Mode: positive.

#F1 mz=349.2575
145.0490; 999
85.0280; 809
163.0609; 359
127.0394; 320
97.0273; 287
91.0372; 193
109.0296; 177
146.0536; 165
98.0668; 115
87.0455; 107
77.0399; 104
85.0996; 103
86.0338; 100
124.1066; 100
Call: Ion C18H37O6+, likely [M+H]+ of C18H36O6; structure open. Likely class: Fatty Acyls. RT = 5.7 min.
Ranked candidates for C18H36O6 [M+H]+: Lauryl glucoside, CCCCCCCCCCCCOC1OC(CO)C(O)C(O)C1O 0.46; 2-dodecan-2-yloxy-6-(hydroxymethyl)oxane-3,4,5-triol, CCCCCCCCCCC(C)OC1OC(CO)C(O)C(O)C1O 0.04; 2-[(1R)-1,2-dihydroxyethyl]-5-dodecoxyoxolane-3,4-diol, CCCCCCCCCCCCOC1OC(C(O)CO)C(O)C1O 0.04; other 0.46
Annotated peaks: 77.0399 = C6H5+; 85.0280 = C4H5O2+; 85.0996 = C6H13+; 97.0273 = C5H5O2+; 109.0296 = C6H5O2+; 127.0394 = C6H7O3+; 145.0490 = C6H9O4+; 163.0609 = C6H11O5+

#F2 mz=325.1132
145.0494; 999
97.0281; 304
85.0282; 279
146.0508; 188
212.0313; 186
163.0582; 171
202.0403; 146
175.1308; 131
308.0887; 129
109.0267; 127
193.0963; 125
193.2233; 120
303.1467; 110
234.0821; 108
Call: Composition C12H21O10+; not identified further. RT = 4.5 min.
Annotated peaks: 85.0282 = C4H5O2+; 97.0281 = C5H5O2+; 145.0494 = C6H9O4+

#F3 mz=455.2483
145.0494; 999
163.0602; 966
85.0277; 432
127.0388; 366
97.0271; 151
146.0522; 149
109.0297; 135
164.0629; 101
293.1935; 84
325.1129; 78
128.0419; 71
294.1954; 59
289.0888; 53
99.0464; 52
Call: Ion C20H39O11+, likely [M+H]+ of C20H38O11; structure open. Likely class: Fatty Acyls. RT = 3.9 min.
Annotated peaks: 85.0277 = C4H5O2+; 97.0271 = C5H5O2+; 109.0297 = C6H5O2+; 127.0388 = C6H7O3+; 145.0494 = C6H9O4+; 163.0602 = C6H11O5+; 293.1935 = C14H29O6+; 325.1129 = C12H21O10+

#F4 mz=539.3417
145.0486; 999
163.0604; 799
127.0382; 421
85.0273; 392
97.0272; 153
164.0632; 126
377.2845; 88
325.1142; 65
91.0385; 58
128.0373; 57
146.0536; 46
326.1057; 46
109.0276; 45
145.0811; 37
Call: Ion C26H51O11+, likely [M+H]+ of C26H50O11; structure open. Likely class: Fatty Acyls. RT = 5.5 min.
Ranked candidates for C26H50O11 [M+H]+: CCCCCCCCCCCCCCOC1OC(CO)C(OC2OC(CO)C(O)C(O)C2O)C(O)C1O 0.05; CCCCCCCCCCCCCCOC1OC(COC2OC(CO)C(O)C(O)C2O)C(O)C(O)C1O 0.04; CCCCCCCCCCCCCCOC1OC(CO)C(O)C(O)C1OC1OC(CO)C(O)C(O)C1O 0.04; other 0.87
Annotated peaks: 85.0273 = C4H5O2+; 91.0385 = C3H7O3+; 97.0272 = C5H5O2+; 109.0276 = C6H5O2+; 127.0382 = C6H7O3+; 145.0486 = C6H9O4+; 163.0604 = C6H11O5+; 325.1142 = C12H21O10+

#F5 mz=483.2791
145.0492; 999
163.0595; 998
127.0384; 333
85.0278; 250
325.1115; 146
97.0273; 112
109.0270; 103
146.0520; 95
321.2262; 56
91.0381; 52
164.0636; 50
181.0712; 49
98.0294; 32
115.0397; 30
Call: Ion C22H43O11+, likely [M+H]+ of C22H42O11; structure open. Likely class: Fatty Acyls. RT = 4.5 min.
Annotated peaks: 85.0278 = C4H5O2+; 91.0381 = C3H7O3+; 97.0273 = C5H5O2+; 109.0270 = C6H5O2+; 127.0384 = C6H7O3+; 145.0492 = C6H9O4+; 163.0595 = C6H11O5+; 181.0712 = C6H13O6+; 321.2262 = C16H33O6+; 325.1115 = C12H21O10+

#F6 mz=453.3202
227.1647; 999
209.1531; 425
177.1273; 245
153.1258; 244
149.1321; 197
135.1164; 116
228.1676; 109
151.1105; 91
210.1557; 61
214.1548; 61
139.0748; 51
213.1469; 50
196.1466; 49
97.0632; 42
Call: Composition C26H45O6+; not identified further. RT = 5.4 min.
Annotated peaks: 135.1164 = C10H15+; 139.0748 = C8H11O2+; 149.1321 = C11H17+; 151.1105 = C10H15O+; 153.1258 = C10H17O+; 177.1273 = C12H17O+; 209.1531 = C13H21O2+; 213.1469 = C12H21O3+; 227.1647 = C13H23O3+

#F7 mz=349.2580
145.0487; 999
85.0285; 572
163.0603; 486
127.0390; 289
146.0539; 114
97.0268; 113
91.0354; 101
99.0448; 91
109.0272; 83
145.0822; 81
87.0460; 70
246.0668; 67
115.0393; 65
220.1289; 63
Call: Composition C18H37O6+; not identified further. Likely class: Fatty Acyls. Possibly formed in the source. RT = 4.8 min.
Annotated peaks: 85.0285 = C4H5O2+; 99.0448 = C5H7O2+; 109.0272 = C6H5O2+; 115.0393 = C5H7O3+; 127.0390 = C6H7O3+; 145.0487 = C6H9O4+; 163.0603 = C6H11O5+

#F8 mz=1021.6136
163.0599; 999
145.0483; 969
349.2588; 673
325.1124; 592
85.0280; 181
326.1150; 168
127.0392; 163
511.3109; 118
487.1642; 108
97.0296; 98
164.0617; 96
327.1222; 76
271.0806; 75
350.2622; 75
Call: Ion C48H93O22+, likely [2M+H]+ of C24H46O11; structure open. This ion alone may not settle the call. RT = 4.8 min.
Annotated peaks: 85.0280 = C4H5O2+; 97.0296 = C5H5O2+; 127.0392 = C6H7O3+; 145.0483 = C6H9O4+; 163.0599 = C6H11O5+; 271.0806 = C12H15O7+; 325.1124 = C12H21O10+; 327.1222 = C19H19O5+; 349.2588 = C18H37O6+; 487.1642 = C18H31O15+; 511.3109 = C24H47O11+

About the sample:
Organism listed for the study: Homo sapiens
MS platform: maXis
Method: UPLC-Q-TOF maXis positive mode
Material: personal beauty product
Title: Personal Beauty products used during T0 and T7-T9
